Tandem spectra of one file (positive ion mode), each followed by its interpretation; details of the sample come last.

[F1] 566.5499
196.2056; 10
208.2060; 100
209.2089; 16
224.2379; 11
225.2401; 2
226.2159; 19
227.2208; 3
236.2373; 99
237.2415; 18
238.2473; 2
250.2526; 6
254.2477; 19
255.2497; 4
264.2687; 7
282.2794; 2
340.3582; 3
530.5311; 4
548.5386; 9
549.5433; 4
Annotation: Likely formula C36H71NO3 ([M+H]+, ion C36H72NO3+). RT = 12.1 min.
Annotated peaks: 196.2056 = C13H26N+; 208.2060 = C14H26N+; 224.2379 = C15H30N+; 236.2373 = C16H30N+; 250.2526 = C17H32N+; 254.2477 = C16H32NO+; 264.2687 = C18H34N+

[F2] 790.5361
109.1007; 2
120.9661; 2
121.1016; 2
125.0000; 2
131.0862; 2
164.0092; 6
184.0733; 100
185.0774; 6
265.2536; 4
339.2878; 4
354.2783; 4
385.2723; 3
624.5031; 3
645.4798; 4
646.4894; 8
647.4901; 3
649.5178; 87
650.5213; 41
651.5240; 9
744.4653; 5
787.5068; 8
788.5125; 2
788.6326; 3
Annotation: The ion is C45H77NO8P+. RT = 12.2 min.
Annotated peaks: 265.2536 = C18H33O+

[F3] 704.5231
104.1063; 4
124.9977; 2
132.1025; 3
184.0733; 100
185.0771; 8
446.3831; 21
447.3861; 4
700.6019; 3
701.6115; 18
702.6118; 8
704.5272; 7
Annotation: Lipid: PC 30:1 (C38H74NO8P, [M+H]+). RT = 13.0 min.
Annotated peaks: 104.1063 = C5H14NO+; 704.5272 = C38H75NO8P+ (precursor)

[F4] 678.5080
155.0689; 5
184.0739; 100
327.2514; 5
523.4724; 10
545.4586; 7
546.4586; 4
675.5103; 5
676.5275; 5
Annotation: Lipid: PC 28:0 (C36H72NO8P, [M+H]+). RT = 12.6 min.
Annotated peaks: 523.4724 = C33H63O4+; 545.4586 = C35H61O4+

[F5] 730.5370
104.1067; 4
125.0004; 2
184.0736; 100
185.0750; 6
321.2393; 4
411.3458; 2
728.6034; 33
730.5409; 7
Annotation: phosphatidylcholine; PC 32:2; C40H76NO8P; [M+H]+. Only the total of carbons and double bonds is known. RT = 13.0 min

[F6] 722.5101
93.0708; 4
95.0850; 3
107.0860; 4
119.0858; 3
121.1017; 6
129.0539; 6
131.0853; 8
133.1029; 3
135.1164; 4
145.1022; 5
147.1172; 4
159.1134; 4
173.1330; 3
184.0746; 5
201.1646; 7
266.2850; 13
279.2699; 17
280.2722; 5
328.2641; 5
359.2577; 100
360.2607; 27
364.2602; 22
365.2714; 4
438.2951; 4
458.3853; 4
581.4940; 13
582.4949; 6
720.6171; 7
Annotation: The ion is C41H73NO7P+. RT = 12.2 min.
Annotated peaks: 107.0860 = C8H11+; 121.1017 = C9H13+; 131.0853 = C10H11+; 135.1164 = C10H15+; 145.1022 = C11H13+; 201.1646 = C15H21+; 266.2850 = C18H36N+; 279.2699 = C19H35O+; 328.2641 = C22H34NO+; 359.2577 = C23H35O3+; 581.4940 = C39H65O3+

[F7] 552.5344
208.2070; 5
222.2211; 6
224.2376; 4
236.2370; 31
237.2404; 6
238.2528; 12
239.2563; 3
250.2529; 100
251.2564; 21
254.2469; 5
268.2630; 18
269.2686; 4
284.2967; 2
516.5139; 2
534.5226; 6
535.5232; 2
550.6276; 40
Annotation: Likely formula C35H69NO3 ([M+H]+, ion C35H70NO3+). RT = 11.6 min.
Annotated peaks: 208.2070 = C14H26N+; 236.2370 = C16H30N+; 238.2528 = C16H32N+; 250.2529 = C17H32N+

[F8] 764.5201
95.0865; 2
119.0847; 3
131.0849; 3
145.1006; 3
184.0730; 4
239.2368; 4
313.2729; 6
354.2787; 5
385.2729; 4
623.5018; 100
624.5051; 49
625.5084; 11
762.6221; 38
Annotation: Lipid: PE 38:6 (C43H74NO8P, [M+H]+). Sum composition; the individual chains are not resolved. RT = 11.6 min.
Annotated peaks: 239.2368 = C16H31O+; 354.2787 = C17H41NO4P+

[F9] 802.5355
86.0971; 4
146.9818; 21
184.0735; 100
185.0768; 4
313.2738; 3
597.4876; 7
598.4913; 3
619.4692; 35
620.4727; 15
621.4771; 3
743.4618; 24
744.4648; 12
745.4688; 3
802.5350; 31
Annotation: The ion is C44H78NNaO8P+. RT = 13.2 min.
Annotated peaks: 146.9818 = C2H5NaO4P+; 743.4618 = C41H69NaO8P+ loss of C3H9N; 802.5350 = C44H78NNaO8P+ (precursor)

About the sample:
Source given for the study: food metagenome
Acquired on: maXis
Method: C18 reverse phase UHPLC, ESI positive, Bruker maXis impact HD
Material: Shrimp_cooked_NS_as_to_cooking_method
Extract: ethanol-water (19:1)
Setting: solid material, frozen
Study: GFOP - Food - Beverage - Data set 1
Keywords: GFOP, Food, Beverage, FoodOmics, untargeted metabolomics
